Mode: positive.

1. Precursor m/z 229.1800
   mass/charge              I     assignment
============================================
       55.0548            4.1        C4H7+
       57.0340           43.2       C3H5O+
       57.0704           49.7        C4H9+
       67.0546           11.6        C5H7+
       69.0702            8.5        C5H9+
       71.0858           80.7       C5H11+
       81.0701           48.5        C6H9+
       83.0856            4.1       C6H11+
       85.1013           50.2       C6H13+
       89.0598           17.7
       95.0856           58.4       C7H11+
      103.0754           15.1     C5H11O2+
      117.0910            3.9     C6H13O2+
      137.1326            9.0 C10H17+ (C3H8O3 lost)
      155.1431           32.8 C10H19O+ (C3H6O2 lost)
      164.9847            3.6
      173.1537           22.7 C10H21O2+ (C3H4O lost)
      229.1799          100.0 C13H25O3+ precursor
-> Composition C13H25O3+; not identified further. Likely class: Glycerolipids. Retention 6.3 min.

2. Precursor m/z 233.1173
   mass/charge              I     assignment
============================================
       91.0542           49.3 C7H7+ benzyl/tropylium
      105.0703            4.4        C8H9+
      115.0543            5.5        C9H7+
      117.0699          100.0        C9H9+
      129.0697            8.4       C10H9+
      141.0700            4.5 C11H9+ (C3H8O3 lost)
      155.0856           31.6 C12H11+ (C2H6O3 lost)
      159.0804            7.5 C11H11O+ (C3H6O2 lost)
      183.0805            9.3 C13H11O+ (CH6O2 lost)
      187.1117           84.6 C13H15O+ (CH2O2 lost)
      215.1069           17.2 C14H15O2+ (H2O lost)
      233.1173           23.4 C14H17O3+ precursor
-> C14H16O3, seen as [M+H]+. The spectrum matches Dihydrokavain, COC1=CC(=O)OC(CCc2ccccc2)C1 (MSI level 2). Belongs to Phenylpropanoids and polyketides / Kavalactones. Retention 6.0 min.

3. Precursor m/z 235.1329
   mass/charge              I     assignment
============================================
       55.0183           23.2       C3H3O+
       55.0547            5.3        C4H7+
       57.0704           13.2        C4H9+
       67.0545           17.3        C5H7+
       69.0700           12.3        C5H9+
       71.0858          100.0       C5H11+
       79.0543            7.5        C6H7+
       81.0336           25.3       C5H5O+
       81.0700           24.5        C6H9+
       85.0648            5.1       C5H9O+
       91.0544           24.0        C7H7+
       93.0701           41.9        C7H9+
       95.0855           32.5       C7H11+
       99.0805           49.8      C6H11O+
      105.0697            7.6        C8H9+
      107.0854           12.5       C8H11+
      109.0648           16.0       C7H9O+
      109.1012           12.9       C8H13+
      119.0494           24.5       C8H7O+
      119.0854           14.6       C9H11+
      121.1014           22.3       C9H13+
      123.0440           57.4      C7H7O2+
      123.1167            7.3       C9H15+
      133.1017           13.3      C10H13+
      135.1171            5.6      C10H15+
      137.0596           34.1 C8H9O2+ (C6H10O lost)
      147.1158           10.4 C11H15+ (C3H4O3 lost)
      151.0754           35.1 C9H11O2+ (C5H8O lost)
      161.1327            7.9 C12H17+ (C2H2O3 lost)
      175.1484            6.5
      179.1066           51.4 C11H15O2+ (C3H4O lost)
      189.0438            5.2
      207.1380           62.9 C13H19O2+ (CO lost)
      217.1230            6.5 C14H17O2+ (H2O lost)
      217.1953           21.5
      235.1342           74.0 C14H19O3+ precursor
-> Composition C14H19O3+; not identified further. Retention 6.0 min.

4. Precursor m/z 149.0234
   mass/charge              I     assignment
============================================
       65.0390            4.4 C5H5+ (C3O3 lost)
       81.0700            0.9
       93.0334            2.0 C6H5O+ (C2O2 lost)
       93.0701            3.5
      107.0855            2.2
      121.0285           21.8 C7H5O2+ (CO lost)
      121.1012            1.5
      149.0234          100.0 C8H5O3+ precursor
-> Composition C8H5O3+; not identified further. Retention 6.1 min.

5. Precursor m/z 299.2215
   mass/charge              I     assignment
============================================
       55.0547           16.5        C4H7+
       57.0340           19.4       C3H5O+
       57.0704           10.4        C4H9+
       67.0546           28.7        C5H7+
       69.0703           27.3        C5H9+
       71.0495           24.1       C4H7O+
       81.0701           55.3        C6H9+
       83.0492            4.1       C5H7O+
       83.0857           75.0       C6H11+
       85.0649           12.0       C5H9O+
       93.0699           10.5        C7H9+
       95.0856          100.0       C7H11+
       97.1013           46.5       C7H13+
      107.0856           21.4       C8H11+
      109.1013           76.1       C8H13+
      111.0807            6.3      C7H11O+
      111.1170            9.0       C8H15+
      113.0959            4.3      C7H13O+
      115.1115            4.5      C7H15O+
      119.0853            9.8       C9H11+
      121.1014           10.6       C9H13+
      123.1169           37.8       C9H15+
      133.1014           17.1      C10H13+
      135.1168            4.6      C10H15+
      137.1325            4.8      C10H17+
      147.1170           12.6      C11H15+
      149.1333           11.2      C11H17+
      161.1326            4.5      C12H17+
      179.1796           17.3      C13H23+
      189.1635           32.6      C14H21+
      207.1748           10.9 C14H23O+ (C3H8O3 lost)
      243.1953           74.2 C14H27O3+ (C3H4O lost)
      280.2347            5.8
      299.2220           61.3 C17H31O4+ precursor
-> C17H31O4+; most likely C17H30O4 as [M+H]+. No structure assigned. Retention 6.2 min.

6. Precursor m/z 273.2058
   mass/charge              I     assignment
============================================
       57.0340           54.4       C3H5O+
       61.0289           12.1      C2H5O2+
       69.0702            5.9        C5H9+
       83.0857            7.8       C6H11+
       97.1012            4.7       C7H13+
      117.0547          100.0      C5H9O3+
-> C15H29O4+; most likely C15H28O4 as [M+H]+. No structure assigned. Retention 6.1 min.
Ranked candidates for C15H28O4 [M+H]+: (2-nonyl-1,3-dioxolan-4-yl)methyl acetate, CCCCCCCCCC1OCC(COC(C)=O)O1: 43%; not listed: 57%

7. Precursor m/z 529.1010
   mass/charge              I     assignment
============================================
       97.0761           11.5      C5H9N2+
      100.0215            4.6      C4H6NS+
      141.0482           36.0     C6H9N2S+
      155.0639           24.0    C7H11N2S+
      162.0550           12.7     C9H8NO2+
      168.0095            4.0  C5H7NNaO2S+
      169.0794            8.8    C8H13N2S+
      179.0616            5.0  C7H12N2NaS+
      201.0517            5.4
      203.0813            4.1  C11H11N2O2+
      221.0359           10.6
      223.0514           18.7
      225.0640           16.9
      227.0018            4.3
      227.0659            7.2
      228.0091           20.1 C10H7NNaO2S+
      237.0489           29.6
      249.0657           14.2
      280.1055            4.4 C14H15N3NaO2+
      283.0495            4.9
      302.0959           17.1
      324.0775           33.9 C15H15N3NaO2S+
      326.0932           29.9 C15H17N3NaO2S+
      327.0259            4.4
      329.0390           67.1
      330.0430            6.4
      430.0692           27.8 C18H21N3NaO2S3+ (C4H5NO2 lost)
      439.1235           15.3 C20H24N4NaO2S2+ (C2H2O2S lost)
      451.1229           11.8 C21H24N4NaO2S2+ (CH2O2S lost)
      485.1111          100.0 C21H26N4NaO2S3+ (CO2 lost)
      486.1146           14.6
      529.1011           39.1 C22H26N4NaO4S3+ precursor
-> C22H26N4NaO4S3+; most likely C22H26N4O4S3 as [M+Na]+. No structure assigned. Retention 6.2 min.

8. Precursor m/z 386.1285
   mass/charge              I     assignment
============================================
      106.0653            5.1       C7H8N+
      108.0444            8.5      C6H6NO+
      156.0110            9.8    C6H6NO2S+
      157.0480            3.4
      202.0973            3.9   C11H12N3O+
      229.1084           55.9   C12H13N4O+
      230.1164           24.2  C12H14N4O+•
      231.1239           28.7   C12H15N4O+
      293.0690            3.5
      311.0810            4.4
      320.1509            4.7
      386.1282          100.0 C18H20N5O3S+ precursor
-> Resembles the [M+H]+ spectrum of Sulfapyrazole (Cc1cc(NS(=O)(=O)c2ccc(N)cc2)n(-c2ccccc2)n1, m/z 329.1067); the precursor differs by +C2H3NO. So [M+H]+ of C18H19N5O3S. The link is tentative. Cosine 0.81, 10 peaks. Retention 6.2 min.

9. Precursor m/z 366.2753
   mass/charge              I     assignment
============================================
       69.0704            4.3        C5H9+
       95.0858            4.4       C7H11+
      110.0712          100.0      C5H8N3+
      156.0768           88.8   C6H10N3O2+
      325.1678           16.3
      366.2746           28.8 C20H36N3O3+ precursor
-> C20H36N3O3+; most likely C20H35N3O3 as [M+H]+. No structure assigned. Likely class: Carboxylic acids and derivatives. Retention 6.1 min.
Ranked candidates for C20H35N3O3 [M+H]+: C14:0 N-Acyl Histidine, CCCCCCCCCCCCCC(=O)NC(Cc1cnc[nH]1)C(=O)O: 14%; not listed: 86%

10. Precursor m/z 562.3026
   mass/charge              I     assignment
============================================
       72.0811           25.4      C4H10N+
       85.0399            5.3     C3H5N2O+
       86.0965           50.6      C5H12N+
      130.0651           16.3       C9H8N+
      132.0808            7.7      C9H10N+
      136.0758           82.1     C8H10NO+
      159.0917          100.0    C10H11N2+
      160.0948            7.1
      185.1648           38.0   C10H21N2O+
      186.1279            8.8     C13H16N+
      187.0868           17.0   C11H11N2O+
      191.0813           33.4  C10H11N2O2+
      213.1385            7.2    C14H17N2+
      213.1597           25.3  C11H21N2O2+
      227.1547            7.0    C15H19N2+
      235.1452            5.5
      241.1335           17.6   C15H17N2O+
      249.1589           10.6  C14H21N2O2+
      255.1494           11.8   C16H19N2O+
      258.1600           30.2   C15H20N3O+
      272.1757           34.0   C16H22N3O+
      286.1546           24.7  C16H20N3O2+
      300.1703           22.3  C17H22N3O2+
      322.1549           27.2  C19H20N3O2+
      350.1498           41.6  C20H20N3O3+
      351.1538            5.9
      376.2227            9.2  C20H30N3O4+
      399.2386           14.9  C22H31N4O3+
      449.2175            8.5  C25H29N4O4+
      463.2341            6.4 C26H31N4O4+ (C5H9NO lost)
-> C31H40N5O5+; most likely C31H39N5O5 as [M+H]+. No structure assigned. Likely class: Carboxylic acids and derivatives. Retention 6.3 min.

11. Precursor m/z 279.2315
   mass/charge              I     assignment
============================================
       55.0547            5.2        C4H7+
       67.0546           53.6        C5H7+
       69.0701            7.0        C5H9+
       71.0496            6.6       C4H7O+
       79.0543            6.8        C6H7+
       81.0701           80.1        C6H9+
       83.0857            8.6       C6H11+
       93.0699           11.5        C7H9+
       95.0856          100.0       C7H11+
       97.1013            7.8       C7H13+
      107.0856           11.4       C8H11+
      109.1012           65.7       C8H13+
      111.0806            4.0      C7H11O+
      119.0857            4.1       C9H11+
      121.1013           12.3       C9H13+
      123.1169           28.5       C9H15+
      131.0855            4.1      C10H11+
      133.1011            7.0      C10H13+
      135.1169           11.1      C10H15+
      137.1324            8.0      C10H17+
      147.1172            6.9      C11H15+
      149.1333            6.2      C11H17+
      159.1167            4.9
      161.1324            5.4      C12H17+
      173.1326            6.5
      175.1476            5.5      C13H19+
      204.0437            6.5
      219.0568            8.3
      243.2103            5.6 C18H27+ (2 H2O lost)
      261.2223            6.8 C18H29O+ (H2O lost)
      279.2313           40.3 C18H31O2+ precursor
-> Composition C18H31O2+; not identified further. Likely class: Fatty Acyls. Retention 6.0 min.

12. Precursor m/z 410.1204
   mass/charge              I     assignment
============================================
       70.0655            5.6       C4H8N+
       72.0812           12.9      C4H10N+
       73.0110            4.5       C3H5S+
       85.0762            5.1      C4H9N2+
      102.0374            7.8      C4H8NS+
      114.0372            4.2      C5H8NS+
      120.0808           23.6      C8H10N+
      121.0284            6.6      C7H5O2+
      126.0373            4.2      C6H8NS+
      128.0528           12.1     C6H10NS+
      136.0757           44.8     C8H10NO+
      146.0271          100.0    C5H8NO2S+
      160.0428            4.0   C6H10NO2S+
      162.0405            5.0    C6H12NS2+
      172.0427           57.9   C7H10NO2S+
      174.0566            4.3
      175.0866            7.2   C10H11N2O+
      205.0971           17.8  C11H13N2O2+
      235.1438            8.5  C13H19N2O2+
      265.1008            6.7 C13H17N2O2S+
      275.0850            5.8 C14H15N2O2S+
      283.1440           18.5  C17H19N2O2+
      410.1204           12.5 C18H24N3O4S2+ precursor
-> C18H24N3O4S2+; most likely C18H23N3O4S2 as [M+H]+. No structure assigned. Likely class: Carboxylic acids and derivatives. Retention 6.1 min.

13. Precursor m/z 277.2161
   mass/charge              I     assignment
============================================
       55.0547           10.6        C4H7+
       67.0546           18.2        C5H7+
       69.0702            4.8        C5H9+
       71.0496            5.3       C4H7O+
       79.0544           15.2        C6H7+
       81.0701           32.9        C6H9+
       83.0855            4.5       C6H11+
       91.0542           10.0        C7H7+
       93.0698           37.4        C7H9+
       95.0856           29.9       C7H11+
      105.0697           10.6        C8H9+
      107.0855           29.8       C8H11+
      109.1012           17.3       C8H13+
      111.0442            4.5      C6H7O2+
      119.0856           15.3       C9H11+
      121.1012           42.7       C9H13+
      123.0440           16.1      C7H7O2+
      123.0814            6.4
      123.1168            4.9       C9H15+
      131.0856            4.6      C10H11+
      133.1010           16.9      C10H13+
      135.1169           65.5      C10H15+
      137.0597           54.1      C8H9O2+
      145.1015            9.4      C11H13+
      147.1167           16.5      C11H15+
      149.0961            5.7     C10H13O+
      149.1325           27.2      C11H17+
      161.1326           11.1      C12H17+
      163.1114            5.8     C11H15O+
      163.1483            9.5      C12H19+
      173.1320            5.2      C13H17+
      213.0800           42.9
      231.0909           16.9
      241.1953            5.6 C18H25+ (2 H2O lost)
      259.2058           12.9 C18H27O+ (H2O lost)
      277.2155          100.0 C18H29O2+ precursor
-> Composition C18H29O2+; not identified further. Retention 6.1 min.

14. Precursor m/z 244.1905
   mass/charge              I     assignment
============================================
       57.0704           12.1        C4H9+
       69.0703            5.5        C5H9+
       70.0654           57.1       C4H8N+
       71.0495           34.1       C4H7O+
       71.0858           57.6       C5H11+
       72.0891            6.1
       81.0702            6.4        C6H9+
       85.1014            6.4       C6H13+
       90.0550          100.0     C3H8NO2+
       95.0856           14.3       C7H11+
       98.0603            6.1      C5H8NO+
       99.0804           31.0      C6H11O+
      120.0808           67.3      C8H10N+
      154.0738            5.8
      155.1433           11.5 C10H19O+ (C3H7NO2 lost)
      199.0536           40.0
-> C13H26NO3+; most likely C13H25NO3 as [M+H]+. No structure assigned. Likely class: Carboxylic acids and derivatives. Retention 6.2 min.

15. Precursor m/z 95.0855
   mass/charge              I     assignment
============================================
       53.9980            5.6
       54.0343            6.9
       55.0547           24.5 C4H7+ (C3H4 lost)
       67.0546           80.8 C5H7+ (C2H4 lost)
       71.0294           21.4
       72.0282            9.0
       80.0347            4.0
       93.0699           14.5
       95.0856          100.0 C7H11+ precursor
-> Composition C7H11+; not identified further. May be an in-source fragment. Retention 6.3 min.

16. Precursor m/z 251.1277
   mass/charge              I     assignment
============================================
       57.0702            6.2        C4H9+
       67.0546            5.9        C5H7+
       71.0859           18.5       C5H11+
       79.0544            5.7        C6H7+
       81.0699           10.5        C6H9+
       93.0699            5.6        C7H9+
       95.0859           10.0       C7H11+
       99.0806           11.4      C6H11O+
      107.0855            7.3       C8H11+
      109.1013            6.9       C8H13+
      121.1011            8.0       C9H13+
      135.0441           46.7      C8H7O2+
      135.1169            5.2      C10H15+
      149.0596           17.3      C9H9O2+
      205.1225           93.4 C13H17O2+ (CH2O2 lost)
      206.1265            6.7
      251.1278          100.0 C14H19O4+ precursor
-> C14H19O4+; most likely C14H18O4 as [M+H]+. No structure assigned. Retention 6.1 min.

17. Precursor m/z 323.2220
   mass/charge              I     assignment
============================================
       67.0546            6.7        C5H7+
       69.0706            6.6        C5H9+
       79.0546            6.8        C6H7+
       81.0701           25.4        C6H9+
       83.0860            6.7       C6H11+
       91.0544           29.0        C7H7+
       93.0698           11.2        C7H9+
       95.0858            7.6       C7H11+
      105.0700           14.1        C8H9+
      107.0857           26.5       C8H11+
      109.0654            6.6       C7H9O+
      109.1007            7.4       C8H13+
      119.0856           41.9       C9H11+
      121.1017           27.2       C9H13+
      131.0852            8.7      C10H11+
      133.1013           77.5      C10H13+
      135.1169           28.1      C10H15+
      143.0845            6.6
      143.1716            6.0
      145.1008            9.7      C11H13+
      147.1170           61.7      C11H15+
      149.0961            7.1     C10H13O+
      157.1014           11.1      C12H13+
      159.1176            8.2      C12H15+
      161.1328            9.5      C12H17+
      171.1171           32.7      C13H15+
      181.1114            6.4
      185.1334           10.7
      189.1639            8.4      C14H21+
      203.1787            7.5      C15H23+
      213.1632           47.9      C16H21+
      227.0960           27.4
      231.1742           59.0 C16H23O+ (C3H8O3 lost)
      245.1060           15.2
      250.1799           11.5
      323.2204          100.0 C19H31O4+ precursor
-> Composition C19H31O4+; not identified further. Retention 6.0 min.

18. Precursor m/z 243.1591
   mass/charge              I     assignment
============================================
       71.0495           91.6       C4H7O+
       71.0858          100.0       C5H11+
       99.0805           87.1      C6H11O+
      243.1591           33.4 C13H23O4+ precursor
-> Composition C13H23O4+; not identified further. Retention 6.3 min.
Ranked candidates for C13H24O5 [M+H-H2O]+: (3-butanoyloxy-2-hydroxypropyl) hexanoate, CCCCCC(=O)OCC(O)COC(=O)CCC: 12%; (1-butanoyloxy-3-hydroxypropan-2-yl) hexanoate, CCCCCC(=O)OC(CO)COC(=O)CCC (in silico): 4%; not listed: 84%

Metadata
Source given for the study: food fermentation metagenome
Instrument: Q Exactive
Preparation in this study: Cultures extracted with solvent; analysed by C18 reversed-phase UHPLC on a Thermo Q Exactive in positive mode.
Sample metadata: method: C18 RP-UHPLC positive, Q Exactive
Dataset: cheese cultures - Jan 2018
